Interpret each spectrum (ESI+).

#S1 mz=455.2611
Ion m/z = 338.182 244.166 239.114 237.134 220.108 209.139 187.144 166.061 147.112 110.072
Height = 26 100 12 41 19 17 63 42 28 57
assignment = [C15H24N5O4+ loss of C5H11NO2] [C11H22N3O3+] [C10H15N4O3+] [C10H21O6+] [C11H14N3O2+] - [C9H19N2O2+] [C7H8N3O2+] [C6H15N2O2+] [C5H8N3+]
Assignment: Likely formula C20H34N6O6 ([M+H]+, ion C20H35N6O6+). Retention 152 s.
Possible structures for C20H34N6O6 [M+H]+ (probability): CC(C)C(N)C(=O)NC(Cc1cnc[nH]1)C(=O)NC(C(=O)NC(C(=O)O)C(C)C)C(C)O (in silico) 0.16; not listed 0.84

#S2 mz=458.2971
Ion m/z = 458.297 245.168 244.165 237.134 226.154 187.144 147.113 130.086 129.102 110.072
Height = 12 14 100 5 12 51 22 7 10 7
assignment = [C21H40N5O6+ precursor] - [C11H22N3O3+] [C10H21O6+] - [C9H19N2O2+] [C6H15N2O2+] [C6H12NO2+] [C6H13N2O+] [C5H8N3+]
Assignment: Composition C21H40N5O6+; not identified further. Class: Polypeptides. Retention 153 s.

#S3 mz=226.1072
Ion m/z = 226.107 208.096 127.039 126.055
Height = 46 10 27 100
assignment = [C11H16NO4+ precursor] - [C6H7O3+ loss of C5H9NO] [C6H8NO2+ loss of C5H8O2]
Assignment: Likely formula C11H15NO4 ([M+H]+, ion C11H16NO4+). Retention 163 s.
Possible structures for C11H15NO4 [M+H]+ (probability): 5-(3-hydroxy-2-methyl-4-oxo-1-pyridinyl)pentanoic acid, Cc1c(O)c(=O)ccn1CCCCC(=O)O 0.22; not listed 0.78

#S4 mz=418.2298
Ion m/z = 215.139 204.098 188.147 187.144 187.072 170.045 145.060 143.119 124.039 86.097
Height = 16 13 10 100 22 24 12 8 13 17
assignment = [C10H19N2O3+] [C7H14N3O4+] - [C9H19N2O2+] [C7H11N2O4+] [C7H8NO4+] [C5H9N2O3+] - [C6H6NO2+] [C5H12N+]
Assignment: Likely formula C17H31N5O7 ([M+H]+, ion C17H32N5O7+). Class: Polypeptides. Retention 166 s.
Possible structures for C17H31N5O7 [M+H]+ (probability): CC(C)CC(NC(=O)C(N)C(C)O)C(=O)NC(CC(N)=O)C(=O)NC(C)C(=O)O (in silico) 0.10; CCC(C)C(NC(=O)C(N)C(C)O)C(=O)NC(CC(N)=O)C(=O)NC(C)C(=O)O (in silico) 0.04; not listed 0.86

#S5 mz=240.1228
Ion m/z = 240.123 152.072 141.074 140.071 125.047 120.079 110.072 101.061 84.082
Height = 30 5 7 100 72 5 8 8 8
assignment = [C12H18NO4+ precursor] [C8H10NO2+ loss of C4H8O2] - [C7H10NO2+ loss of C5H8O2] [C6H7NO2+•] - - - -
Assignment: Likely formula C12H17NO4 ([M+H]+, ion C12H18NO4+). Retention 174 s.

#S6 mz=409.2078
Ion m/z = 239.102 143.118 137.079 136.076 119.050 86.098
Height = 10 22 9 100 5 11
assignment = - [C7H15N2O+] - [C8H10NO+] [C8H7O+] [C5H12N+]
Assignment: Likely formula C19H28N4O6 ([M+H]+, ion C19H29N4O6+). Class: Polypeptides. Retention 185 s.

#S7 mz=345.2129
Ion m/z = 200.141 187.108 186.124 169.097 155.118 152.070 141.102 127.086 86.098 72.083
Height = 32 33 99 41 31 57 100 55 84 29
assignment = - [C8H15N2O3+ loss of C7H14N2O2] [C8H16N3O2+ loss of C7H13NO3] [C8H13N2O2+ loss of C7H16N2O3] [C8H15N2O+ loss of C7H14N2O4] [C6H8N4O+•] [C7H13N2O+] [C6H11N2O+] [C5H12N+] -
Assignment: Likely formula C15H28N4O5 ([M+H]+, ion C15H29N4O5+). Retention 189 s.

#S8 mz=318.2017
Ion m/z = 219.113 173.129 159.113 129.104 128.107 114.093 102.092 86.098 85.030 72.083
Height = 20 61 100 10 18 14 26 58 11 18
assignment = [C12H15N2O2+ loss of C2H13NO3] [C8H17N2O2+ loss of C6H11NO3] [C7H15N2O2+ loss of C7H13NO3] - [C7H14NO+ loss of C7H14N2O4] - [C5H12NO+] - - -
Assignment: Likely formula C14H27N3O5 ([M+H]+, ion C14H28N3O5+). Retention 191 s.
Possible structures for C14H27N3O5 [M+H]+ (probability): Ser-Val-Leu, CC(C)CC(NC(=O)C(NC(=O)C(N)CO)C(C)C)C(=O)O 0.13; Ser-Val-Ile, CCC(C)C(NC(=O)C(NC(=O)C(N)CO)C(C)C)C(=O)O 0.07; not listed 0.80

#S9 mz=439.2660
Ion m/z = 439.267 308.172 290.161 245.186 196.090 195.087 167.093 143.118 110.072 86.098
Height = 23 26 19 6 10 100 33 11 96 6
assignment = [C20H35N6O5+ precursor] [C14H22N5O3+ loss of C6H13NO2] [C14H20N5O2+ loss of C6H15NO3] [C12H25N2O3+ loss of C8H10N4O2] - [C8H11N4O2+] [C7H11N4O+] [C7H15N2O+] [C5H8N3+] -
Assignment: Likely formula C20H34N6O5 ([M+H]+, ion C20H35N6O5+). Retention 192 s.

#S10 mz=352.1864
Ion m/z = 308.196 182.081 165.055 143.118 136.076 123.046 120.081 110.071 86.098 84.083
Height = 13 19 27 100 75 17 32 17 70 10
assignment = - [C9H12NO3+ loss of C8H14N2O2] [C9H9O3+ loss of C8H17N3O2] [C7H15N2O+] [C8H10NO+] - [C8H10N+] [C5H8N3+] - -
Assignment: Likely formula C17H25N3O5 ([M+H]+, ion C17H26N3O5+). Retention 193 s.
Possible structures for C17H25N3O5 [M+H]+ (probability): Gly-Leu-Tyr, CC(C)CC(NC(=O)CN)C(=O)NC(Cc1ccc(O)cc1)C(=O)O 0.08; Leu-Gly-Tyr, CC(C)CC(N)C(=O)NCC(=O)NC(Cc1ccc(O)cc1)C(=O)O 0.05; not listed 0.87

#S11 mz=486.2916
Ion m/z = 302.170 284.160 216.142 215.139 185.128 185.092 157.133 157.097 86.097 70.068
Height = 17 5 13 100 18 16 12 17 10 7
assignment = - - - [C10H19N2O3+] [C9H17N2O2+] [C8H13N2O3+] [C8H17N2O+] [C7H13N2O2+] [C5H12N+] -
Assignment: Likely formula C22H39N5O7 ([M+H]+, ion C22H40N5O7+). Retention 197 s.
Possible structures for C22H39N5O7 [M+H]+ (probability): CC(C)CC(N)C(=O)NC(C)C(=O)NC(CO)C(=O)N1CCCC1C(=O)NC(C(=O)O)C(C)C (in silico) 0.09; CC(C)CC(NC(=O)C(C)N)C(=O)NC(CO)C(=O)N1CCCC1C(=O)NC(C(=O)O)C(C)C (in silico) 0.03; not listed 0.88

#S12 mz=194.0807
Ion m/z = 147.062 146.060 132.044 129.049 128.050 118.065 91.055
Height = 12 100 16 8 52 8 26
assignment = - [C9H8NO+ loss of CH4O2] [C8H6NO+ loss of C2H6O2] - [C9H6N+ loss of CH6O3] [C8H8N+ loss of C2H4O3] [C7H7+ loss of C3H5NO3]
Assignment: Composition C10H12NO3+; not identified further. Retention 199 s.

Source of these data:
Species: Mus musculus
Mass spectrometer: maXis
Preparation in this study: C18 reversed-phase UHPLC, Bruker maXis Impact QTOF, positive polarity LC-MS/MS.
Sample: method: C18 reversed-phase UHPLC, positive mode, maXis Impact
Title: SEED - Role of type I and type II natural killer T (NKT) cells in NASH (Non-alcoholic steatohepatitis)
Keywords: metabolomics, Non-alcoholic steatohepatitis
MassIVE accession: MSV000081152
